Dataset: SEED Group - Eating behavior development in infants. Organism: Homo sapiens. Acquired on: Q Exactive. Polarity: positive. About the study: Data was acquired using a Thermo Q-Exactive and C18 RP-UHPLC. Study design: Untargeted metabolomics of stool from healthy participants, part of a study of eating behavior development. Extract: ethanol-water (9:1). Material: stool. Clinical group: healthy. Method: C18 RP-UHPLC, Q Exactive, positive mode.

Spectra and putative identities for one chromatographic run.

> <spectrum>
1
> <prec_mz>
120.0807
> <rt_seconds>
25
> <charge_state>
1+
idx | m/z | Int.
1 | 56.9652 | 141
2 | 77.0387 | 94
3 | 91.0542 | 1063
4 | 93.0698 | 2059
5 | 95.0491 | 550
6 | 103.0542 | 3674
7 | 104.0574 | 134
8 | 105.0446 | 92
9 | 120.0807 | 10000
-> Ion formula C8H10N+; adduct and structure open. Estimated probability 1.00.
Fragment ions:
  91.0542 = C7H7+ (loss of CH3N)
  93.0698 = C7H9+ (loss of HCN)
  103.0542 = C8H7+ (loss of NH3)
  120.0807 = precursor

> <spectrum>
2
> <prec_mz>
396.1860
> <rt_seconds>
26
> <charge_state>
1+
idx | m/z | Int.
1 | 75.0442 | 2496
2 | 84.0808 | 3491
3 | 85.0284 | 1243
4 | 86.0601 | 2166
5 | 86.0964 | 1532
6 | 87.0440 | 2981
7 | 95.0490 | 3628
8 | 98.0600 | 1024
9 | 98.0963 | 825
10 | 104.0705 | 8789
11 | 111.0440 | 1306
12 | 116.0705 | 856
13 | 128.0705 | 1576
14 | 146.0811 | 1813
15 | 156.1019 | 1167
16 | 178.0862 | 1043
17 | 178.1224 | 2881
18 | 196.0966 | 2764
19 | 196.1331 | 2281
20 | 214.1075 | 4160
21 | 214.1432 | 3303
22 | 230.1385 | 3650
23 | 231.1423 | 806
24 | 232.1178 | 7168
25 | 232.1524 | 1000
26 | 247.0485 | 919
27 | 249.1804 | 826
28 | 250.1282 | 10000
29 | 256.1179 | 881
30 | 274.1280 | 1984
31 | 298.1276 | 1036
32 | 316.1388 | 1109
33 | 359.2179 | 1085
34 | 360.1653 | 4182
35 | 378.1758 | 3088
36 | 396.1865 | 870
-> Ion formula C16H30NO10+; adduct and structure open. Estimated probability 0.96.
Fragment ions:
  75.0442 = C3H7O2+
  84.0808 = C5H10N+
  85.0284 = C4H5O2+
  86.0601 = C4H8NO+
  86.0964 = C5H12N+
  87.0440 = C4H7O2+
  95.0490 = C6H7O+
  98.0600 = C5H8NO+
  98.0963 = C6H12N+
  104.0705 = C4H10NO2+
  111.0440 = C6H7O2+
  116.0705 = C5H10NO2+
  128.0705 = C6H10NO2+
  146.0811 = C6H12NO3+
  156.1019 = C8H14NO2+
  178.0862 = C10H12NO2+
  178.1224 = C11H16NO+
  196.0966 = C10H14NO3+
  196.1331 = C11H18NO2+
  214.1075 = C10H16NO4+
  214.1432 = C11H20NO3+
  230.1385 = C11H20NO4+
  232.1178 = C10H18NO5+
  250.1282 = C10H20NO6+
  274.1280 = C12H20NO6+
  298.1276 = C14H20NO6+ (loss of C2H10O4)
  316.1388 = C14H22NO7+ (loss of C2H8O3)
  360.1653 = C16H26NO8+ (loss of 2 H2O)
  378.1758 = C16H28NO9+ (loss of H2O)
  396.1865 = precursor

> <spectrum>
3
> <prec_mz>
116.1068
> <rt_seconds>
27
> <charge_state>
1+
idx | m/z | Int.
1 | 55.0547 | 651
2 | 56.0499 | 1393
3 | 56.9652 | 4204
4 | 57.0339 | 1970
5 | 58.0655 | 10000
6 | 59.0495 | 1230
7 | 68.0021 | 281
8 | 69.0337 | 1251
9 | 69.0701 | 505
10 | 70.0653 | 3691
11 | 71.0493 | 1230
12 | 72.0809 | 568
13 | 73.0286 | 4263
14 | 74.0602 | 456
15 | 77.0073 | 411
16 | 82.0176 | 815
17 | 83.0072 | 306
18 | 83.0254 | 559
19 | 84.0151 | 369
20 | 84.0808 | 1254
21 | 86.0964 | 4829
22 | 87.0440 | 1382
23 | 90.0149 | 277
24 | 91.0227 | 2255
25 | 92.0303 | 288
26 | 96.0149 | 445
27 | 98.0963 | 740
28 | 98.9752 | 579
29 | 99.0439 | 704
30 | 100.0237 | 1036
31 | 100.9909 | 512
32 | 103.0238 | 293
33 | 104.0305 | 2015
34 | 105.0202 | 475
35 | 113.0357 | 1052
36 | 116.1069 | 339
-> Ion formula C6H14NO+; adduct and structure open. Possibly formed in the source. Estimated probability 0.99.
Fragment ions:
  55.0547 = C4H7+ (loss of C2H7NO)
  56.0499 = C3H6N+ (loss of C3H8O)
  57.0339 = C3H5O+ (loss of C3H9N)
  58.0655 = C3H8N+ (loss of C3H6O)
  59.0495 = C3H7O+ (loss of C3H7N)
  69.0701 = C5H9+ (loss of CH5NO)
  70.0653 = C4H8N+ (loss of C2H6O)
  71.0493 = C4H7O+ (loss of C2H7N)
  72.0809 = C4H10N+ (loss of C2H4O)
  74.0602 = C3H8NO+ (loss of C3H6)
  84.0808 = C5H10N+ (loss of CH4O)
  86.0964 = C5H12N+ (loss of CH2O)
  98.0963 = C6H12N+ (loss of H2O)
  116.1069 = precursor

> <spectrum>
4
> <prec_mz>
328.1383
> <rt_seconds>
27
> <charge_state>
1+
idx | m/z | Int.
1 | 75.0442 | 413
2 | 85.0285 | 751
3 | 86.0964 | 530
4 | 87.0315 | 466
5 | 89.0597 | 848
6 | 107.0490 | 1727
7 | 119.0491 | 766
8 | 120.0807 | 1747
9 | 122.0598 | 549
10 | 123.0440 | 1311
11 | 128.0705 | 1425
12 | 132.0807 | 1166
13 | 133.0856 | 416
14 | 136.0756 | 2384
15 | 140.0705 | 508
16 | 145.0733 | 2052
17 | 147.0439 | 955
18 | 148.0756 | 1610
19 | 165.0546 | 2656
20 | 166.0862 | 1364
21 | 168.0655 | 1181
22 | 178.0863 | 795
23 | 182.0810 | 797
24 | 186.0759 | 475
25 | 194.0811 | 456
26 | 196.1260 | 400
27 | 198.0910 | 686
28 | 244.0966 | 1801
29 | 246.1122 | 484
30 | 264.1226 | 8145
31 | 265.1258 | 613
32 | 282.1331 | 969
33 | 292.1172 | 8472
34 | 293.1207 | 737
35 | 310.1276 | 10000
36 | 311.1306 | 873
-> C15H22NO7+; most likely C15H21NO7 as [M+H]+. No structure assigned. Class: Carboxylic acids and derivatives. Estimated probability 0.99.
Fragment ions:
  75.0442 = C3H7O2+
  85.0285 = C4H5O2+
  86.0964 = C5H12N+
  89.0597 = C4H9O2+
  107.0490 = C7H7O+
  119.0491 = C8H7O+
  120.0807 = C8H10N+
  122.0598 = C7H8NO+
  123.0440 = C7H7O2+
  128.0705 = C6H10NO2+
  132.0807 = C9H10N+
  136.0756 = C8H10NO+
  140.0705 = C7H10NO2+
  147.0439 = C9H7O2+
  148.0756 = C9H10NO+
  165.0546 = C9H9O3+
  166.0862 = C9H12NO2+
  168.0655 = C8H10NO3+
  178.0863 = C10H12NO2+
  182.0810 = C9H12NO3+
  186.0759 = C8H12NO4+
  194.0811 = C10H12NO3+
  198.0910 = C13H12NO+
  244.0966 = C14H14NO3+ (loss of CH8O4)
  246.1122 = C14H16NO3+ (loss of CH6O4)
  264.1226 = C14H18NO4+ (loss of CH2O2 + H2O)
  282.1331 = C14H20NO5+ (loss of CH2O2)
  292.1172 = C15H18NO5+ (loss of 2 H2O)
  310.1276 = C15H20NO6+ (loss of H2O)

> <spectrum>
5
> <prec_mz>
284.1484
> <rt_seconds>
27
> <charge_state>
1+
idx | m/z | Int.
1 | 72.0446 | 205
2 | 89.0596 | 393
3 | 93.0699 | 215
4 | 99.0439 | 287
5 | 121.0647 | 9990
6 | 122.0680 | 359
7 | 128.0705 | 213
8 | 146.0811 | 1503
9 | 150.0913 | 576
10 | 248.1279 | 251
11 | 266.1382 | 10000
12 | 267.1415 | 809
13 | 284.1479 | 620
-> C14H22NO5+; most likely C14H21NO5 as [M+H]+. No structure assigned. Estimated probability 0.90.
Fragment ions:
  121.0647 = C8H9O+
  146.0811 = C6H12NO3+
  150.0913 = C9H12NO+
  266.1382 = C14H20NO4+ (loss of H2O)
  284.1479 = precursor

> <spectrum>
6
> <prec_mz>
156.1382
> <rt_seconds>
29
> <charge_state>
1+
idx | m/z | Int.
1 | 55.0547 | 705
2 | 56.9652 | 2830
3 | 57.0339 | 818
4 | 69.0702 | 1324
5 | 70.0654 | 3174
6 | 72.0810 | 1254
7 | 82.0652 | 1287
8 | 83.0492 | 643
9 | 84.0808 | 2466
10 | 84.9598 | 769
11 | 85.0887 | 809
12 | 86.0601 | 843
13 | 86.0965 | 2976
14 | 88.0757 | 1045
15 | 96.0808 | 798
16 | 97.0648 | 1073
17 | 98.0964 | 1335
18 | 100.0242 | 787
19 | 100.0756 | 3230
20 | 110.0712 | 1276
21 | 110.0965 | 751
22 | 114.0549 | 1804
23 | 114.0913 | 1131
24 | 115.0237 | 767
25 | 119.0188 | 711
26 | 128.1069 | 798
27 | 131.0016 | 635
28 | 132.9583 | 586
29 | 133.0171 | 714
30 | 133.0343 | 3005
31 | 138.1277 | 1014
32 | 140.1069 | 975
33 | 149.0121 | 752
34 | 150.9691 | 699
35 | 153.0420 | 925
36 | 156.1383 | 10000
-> Ion formula C9H18NO+; adduct and structure open. Estimated probability 0.96.
Fragment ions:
  55.0547 = C4H7+
  57.0339 = C3H5O+ (loss of C6H13N)
  69.0702 = C5H9+ (loss of C4H9NO)
  70.0654 = C4H8N+ (loss of C5H10O)
  72.0810 = C4H10N+ (loss of C5H8O)
  82.0652 = C5H8N+ (loss of C4H10O)
  83.0492 = C5H7O+ (loss of C4H11N)
  84.0808 = C5H10N+ (loss of C4H8O)
  86.0601 = C4H8NO+ (loss of C5H10)
  86.0965 = C5H12N+ (loss of C4H6O)
  88.0757 = C4H10NO+ (loss of C5H8)
  96.0808 = C6H10N+ (loss of C3H8O)
  97.0648 = C6H9O+ (loss of C3H9N)
  98.0964 = C6H12N+ (loss of C3H6O)
  100.0756 = C5H10NO+ (loss of C4H8)
  110.0965 = C7H12N+ (loss of C2H6O)
  114.0913 = C6H12NO+ (loss of C3H6)
  128.1069 = C7H14NO+ (loss of C2H4)
  138.1277 = C9H16N+ (loss of H2O)
  140.1069 = C8H14NO+ (loss of CH4)
  156.1383 = precursor

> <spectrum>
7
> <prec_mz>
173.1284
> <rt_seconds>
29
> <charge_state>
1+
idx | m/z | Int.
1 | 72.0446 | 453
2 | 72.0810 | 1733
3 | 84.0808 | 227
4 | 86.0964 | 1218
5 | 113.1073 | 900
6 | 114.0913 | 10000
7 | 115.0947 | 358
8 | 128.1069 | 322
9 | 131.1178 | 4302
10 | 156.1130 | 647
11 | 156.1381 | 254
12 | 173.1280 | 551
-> C8H16N2O2, seen as [M+H]+. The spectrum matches N-(4-acetamidobutyl)acetamide, CC(=O)NCCCCNC(C)=O (MSI level 2).
Fragment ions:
  72.0446 = C3H6NO+
  72.0810 = C4H10N+
  84.0808 = C5H10N+ (loss of C3H7NO2)
  86.0964 = C5H12N+ (loss of C3H5NO2)
  113.1073 = C6H13N2+ (loss of C2H4O2)
  114.0913 = C6H12NO+ (*CCCCNC(C)=O)
  128.1069 = C7H14NO+ (loss of CH3NO)
  131.1178 = C6H15N2O+ (loss of C2H2O)
  173.1280 = precursor

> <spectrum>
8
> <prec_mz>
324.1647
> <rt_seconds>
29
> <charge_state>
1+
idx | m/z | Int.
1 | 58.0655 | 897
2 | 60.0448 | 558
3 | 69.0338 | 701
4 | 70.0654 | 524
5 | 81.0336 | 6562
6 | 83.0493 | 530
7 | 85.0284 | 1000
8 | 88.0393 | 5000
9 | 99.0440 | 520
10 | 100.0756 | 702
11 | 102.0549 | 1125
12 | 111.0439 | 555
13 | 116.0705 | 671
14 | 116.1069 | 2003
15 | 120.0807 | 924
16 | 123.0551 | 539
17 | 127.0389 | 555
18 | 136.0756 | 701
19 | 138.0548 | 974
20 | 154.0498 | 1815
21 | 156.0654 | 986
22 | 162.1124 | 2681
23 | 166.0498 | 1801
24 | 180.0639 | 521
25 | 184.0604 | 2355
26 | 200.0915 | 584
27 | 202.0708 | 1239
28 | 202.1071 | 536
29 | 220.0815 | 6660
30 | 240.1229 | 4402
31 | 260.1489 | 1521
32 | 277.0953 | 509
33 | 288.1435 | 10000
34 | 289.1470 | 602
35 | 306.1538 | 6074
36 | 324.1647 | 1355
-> C13H26NO8+; most likely C13H25NO8 as [M+H]+. No structure assigned. Estimated probability 0.98.
Fragment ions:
  58.0655 = C3H8N+
  60.0448 = C2H6NO+
  69.0338 = C4H5O+
  70.0654 = C4H8N+
  81.0336 = C5H5O+
  83.0493 = C5H7O+
  85.0284 = C4H5O2+
  88.0393 = C3H6NO2+
  99.0440 = C5H7O2+
  100.0756 = C5H10NO+
  102.0549 = C4H8NO2+
  111.0439 = C6H7O2+
  116.0705 = C5H10NO2+
  116.1069 = C6H14NO+
  120.0807 = C8H10N+
  127.0389 = C6H7O3+
  136.0756 = C8H10NO+
  138.0548 = C7H8NO2+
  154.0498 = C7H8NO3+
  156.0654 = C7H10NO3+
  162.1124 = C7H16NO3+
  166.0498 = C8H8NO3+
  202.1071 = C9H16NO4+
  220.0815 = C8H14NO6+
  240.1229 = C12H18NO4+ (loss of CH8O4)
  260.1489 = C12H22NO5+ (loss of CH2O2 + H2O)
  288.1435 = C13H22NO6+ (loss of 2 H2O)
  306.1538 = C13H24NO7+ (loss of H2O)
  324.1647 = precursor

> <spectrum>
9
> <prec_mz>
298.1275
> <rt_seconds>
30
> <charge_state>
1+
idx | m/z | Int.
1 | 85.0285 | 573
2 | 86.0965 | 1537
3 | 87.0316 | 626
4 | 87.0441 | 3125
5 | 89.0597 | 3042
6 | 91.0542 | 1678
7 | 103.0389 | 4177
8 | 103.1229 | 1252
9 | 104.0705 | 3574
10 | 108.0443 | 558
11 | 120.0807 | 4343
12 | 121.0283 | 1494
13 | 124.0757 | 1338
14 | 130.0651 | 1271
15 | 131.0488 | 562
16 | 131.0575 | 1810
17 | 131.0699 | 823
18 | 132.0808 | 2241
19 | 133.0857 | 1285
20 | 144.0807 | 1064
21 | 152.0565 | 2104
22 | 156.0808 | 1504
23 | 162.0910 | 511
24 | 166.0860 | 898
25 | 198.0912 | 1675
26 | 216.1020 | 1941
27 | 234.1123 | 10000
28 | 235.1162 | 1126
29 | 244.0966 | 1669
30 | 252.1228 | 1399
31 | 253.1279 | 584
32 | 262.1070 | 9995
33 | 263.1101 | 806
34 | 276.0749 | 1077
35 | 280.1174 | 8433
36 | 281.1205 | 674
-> C14H20NO6+; most likely C14H19NO6 as [M+H]+. No structure assigned. Class: Carboxylic acids and derivatives. Estimated probability 0.93.
Candidates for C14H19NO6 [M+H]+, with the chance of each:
  O=C(O)C(Cc1ccccc1)NCC1(O)OCC(O)C1O 24%
  O=C(O)C(Cc1ccccc1)NCC(=O)C(O)C(O)CO 19%
  something else 57%
Fragment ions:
  85.0285 = C4H5O2+
  86.0965 = C5H12N+
  87.0441 = C4H7O2+
  89.0597 = C4H9O2+
  91.0542 = C7H7+
  103.0389 = C4H7O3+
  104.0705 = C4H10NO2+
  108.0443 = C6H6NO+
  120.0807 = C8H10N+
  121.0283 = C7H5O2+
  124.0757 = C7H10NO+
  130.0651 = C9H8N+
  131.0488 = C9H7O+
  131.0699 = C6H11O3+
  132.0808 = C9H10N+
  144.0807 = C10H10N+
  156.0808 = C11H10N+
  162.0910 = C10H12NO+
  166.0860 = C9H12NO2+
  198.0912 = C13H12NO+
  216.1020 = C13H14NO2+ (loss of CH6O4)
  234.1123 = C13H16NO3+ (loss of CH2O2 + H2O)
  244.0966 = C14H14NO3+ (loss of 3 H2O)
  252.1228 = C13H18NO4+ (loss of CH2O2)
  262.1070 = C14H16NO4+ (loss of 2 H2O)
  280.1174 = C14H18NO5+ (loss of H2O)

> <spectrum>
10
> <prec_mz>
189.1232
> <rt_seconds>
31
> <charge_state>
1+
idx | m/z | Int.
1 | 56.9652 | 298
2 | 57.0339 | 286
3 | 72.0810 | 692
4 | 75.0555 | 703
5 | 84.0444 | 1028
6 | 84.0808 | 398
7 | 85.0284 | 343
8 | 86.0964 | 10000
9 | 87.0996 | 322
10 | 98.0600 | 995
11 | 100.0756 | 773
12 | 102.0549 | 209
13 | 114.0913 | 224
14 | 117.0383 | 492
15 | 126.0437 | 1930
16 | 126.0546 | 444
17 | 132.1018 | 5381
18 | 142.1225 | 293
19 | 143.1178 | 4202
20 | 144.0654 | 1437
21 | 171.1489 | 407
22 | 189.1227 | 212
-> Ion formula C8H17N2O3+; adduct and structure open. Class: Carboxylic acids and derivatives. Estimated probability 1.00.
Fragment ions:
  72.0810 = C4H10N+
  75.0555 = C2H7N2O+
  84.0444 = C4H6NO+
  86.0964 = C5H12N+
  98.0600 = C5H8NO+ (loss of C3H9NO2)
  100.0756 = C5H10NO+ (loss of C3H7NO2)
  126.0546 = C6H8NO2+ (loss of C2H9NO)
  132.1018 = C6H14NO2+ (loss of C2H3NO)
  143.1178 = C7H15N2O+ (loss of CH2O2)
  144.0654 = C6H10NO3+ (loss of C2H7N)
  189.1227 = precursor

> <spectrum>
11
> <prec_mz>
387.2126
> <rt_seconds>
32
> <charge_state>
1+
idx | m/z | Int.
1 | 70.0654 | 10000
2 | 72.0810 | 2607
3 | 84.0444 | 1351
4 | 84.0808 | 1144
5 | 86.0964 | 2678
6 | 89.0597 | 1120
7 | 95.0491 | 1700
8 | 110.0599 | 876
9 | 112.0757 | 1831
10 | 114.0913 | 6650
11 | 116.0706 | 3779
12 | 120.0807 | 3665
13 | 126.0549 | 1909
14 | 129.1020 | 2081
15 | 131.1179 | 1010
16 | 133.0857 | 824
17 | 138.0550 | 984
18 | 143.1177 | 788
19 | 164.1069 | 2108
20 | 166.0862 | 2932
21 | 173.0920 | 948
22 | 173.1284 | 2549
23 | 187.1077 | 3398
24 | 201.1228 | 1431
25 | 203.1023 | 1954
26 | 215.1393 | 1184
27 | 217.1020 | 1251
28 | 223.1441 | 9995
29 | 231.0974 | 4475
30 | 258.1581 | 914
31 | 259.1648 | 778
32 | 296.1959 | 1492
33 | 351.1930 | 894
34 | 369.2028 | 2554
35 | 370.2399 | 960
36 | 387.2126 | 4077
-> Ion C18H31N2O7+; neutral C18H30N2O7, RDBE 5; structure open.
Fragment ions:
  70.0654 = C4H8N+
  72.0810 = C4H10N+
  84.0444 = C4H6NO+
  84.0808 = C5H10N+
  86.0964 = C5H12N+
  89.0597 = C4H9O2+
  95.0491 = C6H7O+
  110.0599 = C6H8NO+
  112.0757 = C6H10NO+
  114.0913 = C6H12NO+
  116.0706 = C5H10NO2+
  120.0807 = C8H10N+
  126.0549 = C6H8NO2+
  129.1020 = C6H13N2O+
  131.1179 = C6H15N2O+
  138.0550 = C7H8NO2+
  143.1177 = C7H15N2O+
  164.1069 = C10H14NO+
  166.0862 = C9H12NO2+
  173.0920 = C7H13N2O3+
  173.1284 = C8H17N2O2+
  187.1077 = C8H15N2O3+
  201.1228 = C9H17N2O3+
  203.1023 = C8H15N2O4+
  215.1393 = C10H19N2O3+
  223.1441 = C12H19N2O2+
  231.0974 = C9H15N2O5+
  259.1648 = C12H23N2O4+
  369.2028 = C18H29N2O6+ (loss of H2O)
  387.2126 = precursor

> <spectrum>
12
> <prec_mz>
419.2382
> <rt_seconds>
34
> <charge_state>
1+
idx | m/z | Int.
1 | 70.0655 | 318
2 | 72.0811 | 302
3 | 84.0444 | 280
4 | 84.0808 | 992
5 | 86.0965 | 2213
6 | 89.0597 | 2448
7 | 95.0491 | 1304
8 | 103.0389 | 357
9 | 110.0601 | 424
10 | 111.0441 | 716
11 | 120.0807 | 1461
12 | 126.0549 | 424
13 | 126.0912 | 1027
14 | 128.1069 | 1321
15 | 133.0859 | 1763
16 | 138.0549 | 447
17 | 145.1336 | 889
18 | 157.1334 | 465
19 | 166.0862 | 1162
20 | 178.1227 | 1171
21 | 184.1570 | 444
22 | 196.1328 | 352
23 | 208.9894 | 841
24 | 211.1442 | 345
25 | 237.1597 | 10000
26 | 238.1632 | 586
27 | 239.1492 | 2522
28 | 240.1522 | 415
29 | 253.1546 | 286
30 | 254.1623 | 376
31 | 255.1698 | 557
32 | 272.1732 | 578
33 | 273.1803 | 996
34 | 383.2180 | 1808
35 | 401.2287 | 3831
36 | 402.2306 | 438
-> Ion formula probably C19H35N2O8+. Estimated probability 0.78.
Fragment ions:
  84.0808 = C5H10N+
  86.0965 = C5H12N+
  89.0597 = C4H9O2+
  95.0491 = C6H7O+
  110.0601 = C6H8NO+
  111.0441 = C6H7O2+
  120.0807 = C8H10N+
  126.0549 = C6H8NO2+
  126.0912 = C7H12NO+
  128.1069 = C7H14NO+
  138.0549 = C7H8NO2+
  145.1336 = C7H17N2O+
  157.1334 = C8H17N2O+
  166.0862 = C9H12NO2+
  178.1227 = C11H16NO+
  237.1597 = C13H21N2O2+
  239.1492 = C10H23O6+
  255.1698 = C13H23N2O3+
  273.1803 = C13H25N2O4+
  383.2180 = C19H31N2O6+ (loss of 2 H2O)
  401.2287 = C19H33N2O7+ (loss of H2O)

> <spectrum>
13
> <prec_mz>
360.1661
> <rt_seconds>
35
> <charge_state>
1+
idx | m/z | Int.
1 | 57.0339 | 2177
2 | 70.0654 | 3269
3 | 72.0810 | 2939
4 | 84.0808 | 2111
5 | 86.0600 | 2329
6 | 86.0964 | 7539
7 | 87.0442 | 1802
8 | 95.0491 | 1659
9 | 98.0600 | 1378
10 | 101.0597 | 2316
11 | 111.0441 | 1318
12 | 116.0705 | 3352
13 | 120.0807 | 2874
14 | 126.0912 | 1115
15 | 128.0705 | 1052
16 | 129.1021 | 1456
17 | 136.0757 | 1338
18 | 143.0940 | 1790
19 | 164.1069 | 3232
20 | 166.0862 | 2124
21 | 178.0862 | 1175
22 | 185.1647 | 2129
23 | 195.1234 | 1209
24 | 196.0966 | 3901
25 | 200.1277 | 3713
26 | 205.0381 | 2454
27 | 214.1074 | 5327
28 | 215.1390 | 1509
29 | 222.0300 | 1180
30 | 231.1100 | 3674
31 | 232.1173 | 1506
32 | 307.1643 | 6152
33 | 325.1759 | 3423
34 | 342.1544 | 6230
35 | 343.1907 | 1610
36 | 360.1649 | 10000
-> Ion formula C16H26NO8+; adduct and structure open. Estimated probability 0.97.
Fragment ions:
  57.0339 = C3H5O+
  70.0654 = C4H8N+
  72.0810 = C4H10N+
  84.0808 = C5H10N+
  86.0600 = C4H8NO+
  86.0964 = C5H12N+
  87.0442 = C4H7O2+
  95.0491 = C6H7O+
  98.0600 = C5H8NO+
  101.0597 = C5H9O2+
  111.0441 = C6H7O2+
  116.0705 = C5H10NO2+
  120.0807 = C8H10N+
  126.0912 = C7H12NO+
  128.0705 = C6H10NO2+
  136.0757 = C8H10NO+
  164.1069 = C10H14NO+
  166.0862 = C9H12NO2+
  178.0862 = C10H12NO2+
  195.1234 = C8H19O5+
  196.0966 = C10H14NO3+
  200.1277 = C10H18NO3+
  214.1074 = C10H16NO4+
  232.1173 = C10H18NO5+
  342.1544 = C16H24NO7+ (loss of H2O)
  360.1649 = precursor

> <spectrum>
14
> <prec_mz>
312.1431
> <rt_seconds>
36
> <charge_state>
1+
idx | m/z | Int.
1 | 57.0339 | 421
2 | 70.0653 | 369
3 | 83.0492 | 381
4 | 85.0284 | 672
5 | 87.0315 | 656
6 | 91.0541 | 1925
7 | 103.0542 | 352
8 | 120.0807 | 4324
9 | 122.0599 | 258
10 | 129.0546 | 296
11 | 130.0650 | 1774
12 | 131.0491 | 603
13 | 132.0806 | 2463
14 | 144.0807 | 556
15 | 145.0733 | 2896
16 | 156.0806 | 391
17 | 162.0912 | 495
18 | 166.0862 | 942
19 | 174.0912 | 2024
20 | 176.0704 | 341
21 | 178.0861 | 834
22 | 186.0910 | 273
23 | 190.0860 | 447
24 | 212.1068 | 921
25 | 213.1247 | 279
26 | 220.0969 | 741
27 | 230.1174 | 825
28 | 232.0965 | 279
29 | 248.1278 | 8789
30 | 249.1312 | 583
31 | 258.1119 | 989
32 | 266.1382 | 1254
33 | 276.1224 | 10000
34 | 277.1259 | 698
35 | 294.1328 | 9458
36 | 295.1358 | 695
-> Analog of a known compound (O=CC(NC(Cc1ccccc1)C(=O)O)C(O)C(O)C(O)CO); mass difference -15.9949, -O. Formula C15H21NO6, [M+H]+. Treat the relationship as a lead only.
Fragment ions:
  83.0492 = C5H7O+
  85.0284 = C4H5O2+
  91.0541 = C7H7+
  103.0542 = C8H7+
  120.0807 = C8H10N+
  130.0650 = C9H8N+
  131.0491 = C9H7O+
  132.0806 = C9H10N+
  144.0807 = C10H10N+
  156.0806 = C11H10N+
  162.0912 = C10H12NO+
  166.0862 = C9H12NO2+
  174.0912 = C11H12NO+
  178.0861 = C10H12NO2+
  186.0910 = C12H12NO+
  212.1068 = C14H14NO+
  220.0969 = C12H14NO3+ (loss of C3H8O3)
  230.1174 = C14H16NO2+ (loss of CH6O4)
  232.0965 = C13H14NO3+ (loss of C2H8O3)
  248.1278 = C14H18NO3+ (loss of CH2O2 + H2O)
  258.1119 = C15H16NO3+ (loss of 3 H2O)
  266.1382 = C14H20NO4+ (loss of CH2O2)
  276.1224 = C15H18NO4+ (loss of 2 H2O)
  294.1328 = C15H20NO5+ (loss of H2O)

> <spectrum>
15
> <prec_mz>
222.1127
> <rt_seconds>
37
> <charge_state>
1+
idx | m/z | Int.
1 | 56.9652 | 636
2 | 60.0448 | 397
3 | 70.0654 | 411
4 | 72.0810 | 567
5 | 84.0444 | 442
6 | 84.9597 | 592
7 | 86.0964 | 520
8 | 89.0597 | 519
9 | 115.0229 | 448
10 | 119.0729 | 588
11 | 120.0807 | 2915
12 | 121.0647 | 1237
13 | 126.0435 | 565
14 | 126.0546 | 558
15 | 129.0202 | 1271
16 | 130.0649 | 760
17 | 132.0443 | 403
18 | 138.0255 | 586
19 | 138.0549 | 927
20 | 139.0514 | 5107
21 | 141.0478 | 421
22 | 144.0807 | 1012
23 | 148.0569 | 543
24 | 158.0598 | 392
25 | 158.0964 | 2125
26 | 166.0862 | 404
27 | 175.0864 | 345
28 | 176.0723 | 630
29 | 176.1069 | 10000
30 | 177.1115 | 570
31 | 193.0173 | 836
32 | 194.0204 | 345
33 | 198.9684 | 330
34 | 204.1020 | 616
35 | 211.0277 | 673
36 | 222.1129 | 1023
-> C12H16NO3+; most likely C12H15NO3 as [M+H]+. No structure assigned. Estimated probability 0.94.
Fragment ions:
  70.0654 = C4H8N+
  72.0810 = C4H10N+
  84.0444 = C4H6NO+
  86.0964 = C5H12N+
  120.0807 = C8H10N+
  121.0647 = C8H9O+
  126.0546 = C6H8NO2+ (loss of C6H8O)
  130.0649 = C9H8N+ (loss of C3H8O3)
  132.0443 = C8H6NO+ (loss of C4H10O2)
  138.0549 = C7H8NO2+ (loss of C5H8O)
  144.0807 = C10H10N+ (loss of C2H6O3)
  158.0964 = C11H12N+ (loss of CH2O2 + H2O)
  166.0862 = C9H12NO2+ (loss of C3H4O)
  176.1069 = C11H14NO+ (loss of CH2O2)
  204.1020 = C12H14NO2+ (loss of H2O)
  222.1129 = precursor

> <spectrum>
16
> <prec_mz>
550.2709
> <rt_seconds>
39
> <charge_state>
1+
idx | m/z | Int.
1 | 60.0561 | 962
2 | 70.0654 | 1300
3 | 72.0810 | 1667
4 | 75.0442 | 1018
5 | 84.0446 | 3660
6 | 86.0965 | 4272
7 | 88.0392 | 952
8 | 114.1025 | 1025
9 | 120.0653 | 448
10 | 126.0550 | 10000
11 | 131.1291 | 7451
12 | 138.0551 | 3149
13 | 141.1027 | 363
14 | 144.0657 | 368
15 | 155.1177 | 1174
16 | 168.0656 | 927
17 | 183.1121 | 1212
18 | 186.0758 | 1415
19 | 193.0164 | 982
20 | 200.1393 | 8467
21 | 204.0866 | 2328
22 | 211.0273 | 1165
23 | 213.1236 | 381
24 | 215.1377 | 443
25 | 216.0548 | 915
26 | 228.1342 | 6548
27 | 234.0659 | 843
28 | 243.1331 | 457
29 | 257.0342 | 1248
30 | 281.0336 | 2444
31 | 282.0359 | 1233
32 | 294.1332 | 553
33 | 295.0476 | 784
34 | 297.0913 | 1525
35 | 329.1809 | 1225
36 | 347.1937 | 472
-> C22H40N5O11+; most likely C22H39N5O11 as [M+H]+. No structure assigned. Estimated probability 0.94.
Candidates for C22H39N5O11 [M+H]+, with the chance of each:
  CCC(C)C(NC(=O)C(N)CC(=O)NC1OC(CO)C(O)C(O)C1NC(C)=O)C(=O)NC(C(=O)O)C(C)O (in silico) 8%
  CCC(C)C(NC(=O)C(N)CC(N)=O)C(=O)NC(C(=O)O)C(C)OC1OC(CO)C(O)C(O)C1NC(C)=O (in silico) 3%
  something else 89%
Fragment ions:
  70.0654 = C4H8N+
  72.0810 = C4H10N+
  75.0442 = C3H7O2+
  84.0446 = C4H6NO+
  86.0965 = C5H12N+
  88.0392 = C3H6NO2+
  114.1025 = C5H12N3+
  120.0653 = C4H10NO3+
  126.0550 = C6H8NO2+
  131.1291 = C5H15N4+
  138.0551 = C7H8NO2+
  155.1177 = C8H15N2O+
  168.0656 = C8H10NO3+
  183.1121 = C9H15N2O2+
  186.0758 = C8H12NO4+
  200.1393 = C9H18N3O2+
  204.0866 = C8H14NO5+
  228.1342 = C10H18N3O3+
  234.0659 = C14H8N3O+
  243.1331 = C11H19N2O4+
  282.0359 = C10H8N3O7+
  294.1332 = C15H20NO5+

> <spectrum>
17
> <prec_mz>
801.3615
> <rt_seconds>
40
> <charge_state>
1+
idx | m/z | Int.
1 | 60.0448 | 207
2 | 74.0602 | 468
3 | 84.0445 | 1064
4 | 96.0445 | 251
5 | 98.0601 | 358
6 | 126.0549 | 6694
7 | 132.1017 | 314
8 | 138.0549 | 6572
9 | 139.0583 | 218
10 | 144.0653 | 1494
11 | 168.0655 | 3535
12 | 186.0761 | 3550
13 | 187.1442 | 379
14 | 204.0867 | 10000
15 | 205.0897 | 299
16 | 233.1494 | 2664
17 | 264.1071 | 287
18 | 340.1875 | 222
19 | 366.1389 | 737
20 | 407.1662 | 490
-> Ion formula C32H57N4O19+; adduct and structure open. Class: Organooxygen compounds. Estimated probability 0.95.
Fragment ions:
  74.0602 = C3H8NO+
  84.0445 = C4H6NO+
  126.0549 = C6H8NO2+
  138.0549 = C7H8NO2+
  144.0653 = C6H10NO3+
  168.0655 = C8H10NO3+
  186.0761 = C8H12NO4+
  204.0867 = C8H14NO5+
  233.1494 = C10H21N2O4+
  366.1389 = C14H24NO10+
  407.1662 = C16H27N2O10+

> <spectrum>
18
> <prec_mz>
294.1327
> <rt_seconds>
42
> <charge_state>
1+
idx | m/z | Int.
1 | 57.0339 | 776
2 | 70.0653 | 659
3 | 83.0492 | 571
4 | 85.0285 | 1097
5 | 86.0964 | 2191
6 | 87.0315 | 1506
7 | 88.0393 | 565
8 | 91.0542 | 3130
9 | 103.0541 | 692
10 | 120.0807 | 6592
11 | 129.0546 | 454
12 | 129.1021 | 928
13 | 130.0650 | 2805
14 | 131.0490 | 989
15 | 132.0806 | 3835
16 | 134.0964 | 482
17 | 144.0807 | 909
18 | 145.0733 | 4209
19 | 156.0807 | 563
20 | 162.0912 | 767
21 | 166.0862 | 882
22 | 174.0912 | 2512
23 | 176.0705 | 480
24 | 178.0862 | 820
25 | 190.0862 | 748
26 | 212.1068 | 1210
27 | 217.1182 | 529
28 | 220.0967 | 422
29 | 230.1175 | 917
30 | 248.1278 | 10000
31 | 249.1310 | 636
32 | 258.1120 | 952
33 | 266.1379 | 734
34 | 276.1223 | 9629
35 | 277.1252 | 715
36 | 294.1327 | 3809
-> Ion formula C15H20NO5+; adduct and structure open. Estimated probability 0.99.
Fragment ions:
  57.0339 = C3H5O+
  70.0653 = C4H8N+
  83.0492 = C5H7O+
  85.0285 = C4H5O2+
  86.0964 = C5H12N+
  88.0393 = C3H6NO2+
  91.0542 = C7H7+
  103.0541 = C8H7+
  120.0807 = C8H10N+
  129.0546 = C6H9O3+
  130.0650 = C9H8N+
  131.0490 = C9H7O+
  132.0806 = C9H10N+
  134.0964 = C9H12N+
  144.0807 = C10H10N+
  156.0807 = C11H10N+
  162.0912 = C10H12NO+
  166.0862 = C9H12NO2+
  174.0912 = C11H12NO+
  176.0705 = C10H10NO2+
  178.0862 = C10H12NO2+
  190.0862 = C11H12NO2+
  212.1068 = C14H14NO+ (loss of CH6O4)
  220.0967 = C12H14NO3+ (loss of C3H6O2)
  230.1175 = C14H16NO2+ (loss of CH2O2 + H2O)
  248.1278 = C14H18NO3+ (loss of CH2O2)
  258.1120 = C15H16NO3+ (loss of 2 H2O)
  266.1379 = C14H20NO4+ (loss of CO)
  276.1223 = C15H18NO4+ (loss of H2O)
  294.1327 = precursor
